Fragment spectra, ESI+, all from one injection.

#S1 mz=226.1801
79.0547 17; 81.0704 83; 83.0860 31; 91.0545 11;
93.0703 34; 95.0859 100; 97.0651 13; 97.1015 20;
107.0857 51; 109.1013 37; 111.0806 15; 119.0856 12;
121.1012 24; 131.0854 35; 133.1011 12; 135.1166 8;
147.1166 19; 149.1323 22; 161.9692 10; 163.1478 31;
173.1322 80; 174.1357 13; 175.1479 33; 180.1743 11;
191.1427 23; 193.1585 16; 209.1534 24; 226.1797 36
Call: The ion is C13H24NO2+. Elutes at 347 s.
Peaks: 226.1797 C13H24NO2+ (precursor); 209.1534 C13H21O2+ loss of NH3; 191.1427 C13H19O+ loss of H2O + NH3; 180.1743 C12H22N+ loss of CH2O2; 173.1322 C13H17+ loss of 2 H2O + NH3; 163.1478 C12H19+ loss of CH5NO2; 149.1323 C11H17+ loss of C2H7NO2; 147.1166 C11H15+ loss of C2H9NO2; 135.1166 C10H15+ loss of C3H9NO2; 133.1011 C10H13+ loss of C3H11NO2; 131.0854 C10H11+ loss of C3H13NO2; 121.1012 C9H13+; 119.0856 C9H11+; 111.0806 C7H11O+; 109.1013 C8H13+; 107.0857 C8H11+; 97.1015 C7H13+; 97.0651 C6H9O+; 95.0859 C7H11+; 93.0703 C7H9+; 91.0545 C7H7+; 83.0860 C6H11+; 81.0704 C6H9+; 79.0547 C6H7+

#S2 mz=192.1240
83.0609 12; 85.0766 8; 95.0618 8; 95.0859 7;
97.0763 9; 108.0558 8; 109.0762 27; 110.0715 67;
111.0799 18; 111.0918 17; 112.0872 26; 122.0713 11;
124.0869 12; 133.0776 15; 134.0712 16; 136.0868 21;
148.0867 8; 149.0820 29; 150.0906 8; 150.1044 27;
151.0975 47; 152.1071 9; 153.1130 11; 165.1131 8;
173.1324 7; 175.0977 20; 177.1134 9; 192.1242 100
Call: The ion is C9H14N5+. Elutes at 351 s.
Peaks: 192.1242 C9H14N5+ (precursor); 175.0977 C9H11N4+ loss of NH3; 165.1131 C8H13N4+ loss of HCN; 153.1130 C7H13N4+ loss of C2HN; 152.1071 C7H12N4+•; 151.0975 C7H11N4+ loss of C2H3N; 150.0906 C7H10N4+•; 149.0820 C7H9N4+ loss of C2H5N; 148.0867 C8H10N3+ loss of CH4N2; 136.0868 C7H10N3+ loss of C2H4N2; 134.0712 C7H8N3+ loss of C2H6N2; 124.0869 C6H10N3+ loss of C3H4N2; 122.0713 C6H8N3+ loss of C3H6N2; 112.0872 C5H10N3+ loss of C4H4N2; 111.0918 C6H11N2+ loss of C3H3N3; 110.0715 C5H8N3+ loss of C4H6N2; 109.0762 C6H9N2+ loss of C3H5N3; 108.0558 C5H6N3+ loss of C4H8N2; 97.0763 C5H9N2+ loss of C4H5N3; 85.0766 C4H9N2+; 83.0609 C4H7N2+

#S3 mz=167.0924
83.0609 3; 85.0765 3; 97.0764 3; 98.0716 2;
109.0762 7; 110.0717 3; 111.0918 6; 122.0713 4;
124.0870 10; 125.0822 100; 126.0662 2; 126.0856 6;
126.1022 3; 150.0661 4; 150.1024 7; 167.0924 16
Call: The ion is C7H11N4O+. Elutes at 350 s.
Peaks: 167.0924 C7H11N4O+ (precursor); 125.0822 C5H9N4+ loss of C2H2O; 124.0870 C6H10N3+ loss of HNCO; 111.0918 C6H11N2+ loss of CN2O; 109.0762 C6H9N2+ loss of CH2N2O

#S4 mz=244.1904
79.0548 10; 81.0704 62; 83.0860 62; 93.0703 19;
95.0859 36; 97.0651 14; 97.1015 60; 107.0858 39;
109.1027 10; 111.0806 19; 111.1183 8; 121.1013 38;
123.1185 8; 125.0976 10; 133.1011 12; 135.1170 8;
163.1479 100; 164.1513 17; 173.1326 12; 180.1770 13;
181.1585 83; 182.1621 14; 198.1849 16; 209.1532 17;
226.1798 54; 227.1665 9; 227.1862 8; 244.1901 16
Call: The ion is C13H26NO3+. Elutes at 349 s.
Peaks: 244.1901 C13H26NO3+ (precursor); 198.1849 C12H24NO+ loss of CH2O2; 181.1585 C12H21O+ loss of CH5NO2; 173.1326 C13H17+ loss of H9NO3; 163.1479 C12H19+ loss of CH7NO3; 135.1170 C10H15+; 133.1011 C10H13+; 121.1013 C9H13+; 111.0806 C7H11O+; 107.0858 C8H11+; 97.1015 C7H13+; 97.0651 C6H9O+; 95.0859 C7H11+; 93.0703 C7H9+; 83.0860 C6H11+; 81.0704 C6H9+; 79.0548 C6H7+

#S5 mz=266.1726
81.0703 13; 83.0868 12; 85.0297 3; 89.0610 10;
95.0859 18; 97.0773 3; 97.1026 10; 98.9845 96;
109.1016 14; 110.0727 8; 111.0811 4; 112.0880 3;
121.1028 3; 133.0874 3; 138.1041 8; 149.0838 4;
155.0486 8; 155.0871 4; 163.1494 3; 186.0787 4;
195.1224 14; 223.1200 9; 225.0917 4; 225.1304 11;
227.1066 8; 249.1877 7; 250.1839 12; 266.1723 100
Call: The ion is C13H25NNaO3+. This ion alone may not settle the call. Elutes at 351 s.
Peaks: 266.1723 C13H25NNaO3+ (precursor); 109.1016 C8H13+; 95.0859 C7H11+; 81.0703 C6H9+

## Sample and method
Mass spectrometer: Q Exactive
Run type: blank
Study: MS Human Habitat Group 4
Keywords: Room, floor, furniture, environment
